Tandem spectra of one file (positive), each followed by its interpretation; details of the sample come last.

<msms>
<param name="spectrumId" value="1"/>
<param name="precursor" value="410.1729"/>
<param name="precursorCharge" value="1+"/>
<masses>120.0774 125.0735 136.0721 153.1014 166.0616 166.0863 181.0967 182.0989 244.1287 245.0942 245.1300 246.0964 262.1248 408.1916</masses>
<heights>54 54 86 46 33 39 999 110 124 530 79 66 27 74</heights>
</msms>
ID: Fragments: 245.1300 C11H21N2O2S+, 244.1287 C10H18N3O4+, 181.0967 C9H13N2O2+, 153.1014 C8H13N2O+, 136.0721 C3H10N3O3+. Ion C19H28N3O5S+, likely [M+H]+ of C19H27N3O5S; structure open. Retention time: 32 s.
Ranked candidates for C19H27N3O5S [M+H]+: CS(=O)CCC(NC(=O)C1CCCN1)C(=O)NC(Cc1ccccc1)C(=O)O (in silico) (15%) | CS(=O)CCC(N)C(=O)N1CCCC1C(=O)NC(Cc1ccccc1)C(=O)O (in silico) (5%) | other (80%)

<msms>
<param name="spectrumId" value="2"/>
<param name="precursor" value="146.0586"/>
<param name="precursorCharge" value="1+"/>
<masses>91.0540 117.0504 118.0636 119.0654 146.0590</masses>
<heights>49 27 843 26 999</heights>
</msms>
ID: Peaks explained: 118.0636 C8H8N+, 91.0540 C7H7+. Composition C9H8NO+; not identified further. Retention time: 52 s.

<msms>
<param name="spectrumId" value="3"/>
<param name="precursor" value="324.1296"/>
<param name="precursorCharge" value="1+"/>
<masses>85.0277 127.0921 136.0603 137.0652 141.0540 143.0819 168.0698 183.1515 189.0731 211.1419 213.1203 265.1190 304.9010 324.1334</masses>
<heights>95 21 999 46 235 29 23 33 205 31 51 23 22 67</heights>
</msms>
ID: Fragments: 141.0540 C7H9O3+, 85.0277 C4H5O2+. Ion C13H18N5O5+, likely [M+H]+ of C13H17N5O5; structure open. Class: Purine nucleosides. Retention time: 65 s.
Ranked candidates for C13H17N5O5 [M+H]+: CCC(=O)OC1C(O)C(CO)OC1n1cnc2c(N)ncnc21 (23%) | CCOC1OC2C(CO)OC(n3cnc4c(N)ncnc43)C2O1 (12%) | CCC(=O)OC1C(CO)OC(n2cnc3c(N)ncnc32)C1O (3%) | other (62%)

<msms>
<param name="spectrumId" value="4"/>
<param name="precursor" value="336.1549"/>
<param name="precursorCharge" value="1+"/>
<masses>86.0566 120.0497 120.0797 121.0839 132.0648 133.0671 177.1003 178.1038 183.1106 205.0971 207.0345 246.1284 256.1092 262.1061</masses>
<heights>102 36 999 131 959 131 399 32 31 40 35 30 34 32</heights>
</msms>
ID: Main product ions: 132.0648 C5H10NO3+, 120.0797 C8H10N+. Ion C16H22N3O5+, likely [M+H]+ of C16H21N3O5; structure open. Retention time: 66 s.
Ranked candidates for C16H21N3O5 [M+H]+: NCC(=O)NC(Cc1ccccc1)C(=O)N1CC(O)CC1C(=O)O (in silico) (13%) | NC(Cc1ccccc1)C(=O)NCC(=O)N1CC(O)CC1C(=O)O (in silico) (8%) | other (79%)

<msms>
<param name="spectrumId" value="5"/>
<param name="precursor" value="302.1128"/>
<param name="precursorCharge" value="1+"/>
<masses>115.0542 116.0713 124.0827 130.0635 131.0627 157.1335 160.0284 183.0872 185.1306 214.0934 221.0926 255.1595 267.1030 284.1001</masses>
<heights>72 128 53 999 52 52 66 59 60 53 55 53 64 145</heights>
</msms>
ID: Main product ions: 284.1001 C15H14N3O3+, 130.0635 C9H8N+, 116.0713 C5H10NO2+, 115.0542 C9H7+. Ion C15H16N3O4+, likely [M+H]+ of C15H15N3O4; structure open. Retention time: 117 s.

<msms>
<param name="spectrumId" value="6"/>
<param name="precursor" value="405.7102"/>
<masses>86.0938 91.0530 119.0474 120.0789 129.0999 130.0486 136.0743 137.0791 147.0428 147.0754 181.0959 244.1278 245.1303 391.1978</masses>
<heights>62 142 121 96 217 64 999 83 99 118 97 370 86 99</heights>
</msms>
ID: No annotation. Retention time: 135 s.

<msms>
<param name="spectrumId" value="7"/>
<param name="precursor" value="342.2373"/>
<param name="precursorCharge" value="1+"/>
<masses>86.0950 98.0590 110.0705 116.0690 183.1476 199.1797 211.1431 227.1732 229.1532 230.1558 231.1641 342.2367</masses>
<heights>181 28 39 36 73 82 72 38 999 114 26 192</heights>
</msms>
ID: Fragment formulas: 229.1532 C11H21N2O3+, 86.0950 C5H12N+. Ion C17H32N3O4+, likely [M+H]+ of C17H31N3O4; structure open. Retention time: 148 s.
Ranked candidates for C17H31N3O4 [M+H]+: diprotin A, CCC(C)C(N)C(=O)N1CCCC1C(=O)NC(C(=O)O)C(C)CC (19%) | Leu-Pro-Ile, CCC(C)C(NC(=O)C1CCCN1C(=O)C(N)CC(C)C)C(=O)O (5%) | Ile-Pro-Leu, CCC(C)C(N)C(=O)N1CCCC1C(=O)NC(CC(C)C)C(=O)O (4%) | other (72%)

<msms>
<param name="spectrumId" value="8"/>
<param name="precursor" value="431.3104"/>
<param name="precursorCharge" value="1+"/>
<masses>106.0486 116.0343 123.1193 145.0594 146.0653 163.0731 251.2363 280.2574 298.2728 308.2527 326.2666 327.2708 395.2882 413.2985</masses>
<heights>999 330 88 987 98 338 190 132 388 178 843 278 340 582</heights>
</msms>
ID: Fragment formulas: 326.2666 C19H36NO3+, 145.0594 C5H9N2O3+, 106.0486 C3H8NO3+. Ion C22H43N2O6+, likely [M+H]+ of C22H42N2O6; structure open. Class: Carboxylic acids and derivatives. Retention time: 286 s.
Ranked candidates for C22H42N2O6 [M+H]+: N-3-hydroxy-13-methyl-hexadecanoyl glycyl-serine, CC(C)CCCCCCCCCCCC(O)CC(=O)NCC(=O)NC(CO)C(=O)O (46%) | CCCCCCCCCCCCCCC(O)CC(=O)NCC(=O)NC(CO)C(=O)O (in silico) (4%) | other (50%)

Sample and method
Study organism: Homo sapiens
Mass spectrometer: maXis
Preparation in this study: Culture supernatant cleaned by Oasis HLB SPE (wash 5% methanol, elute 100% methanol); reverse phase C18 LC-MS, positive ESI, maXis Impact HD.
Material: culture supernatant
Extract: SPE, 100% methanol elution
Strain: Bacteroides dorei CL03T12C01
Medium: brain heart infusion broth
Method: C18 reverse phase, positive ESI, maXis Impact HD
Setting: anaerobic
Dataset: HMP cultures full set
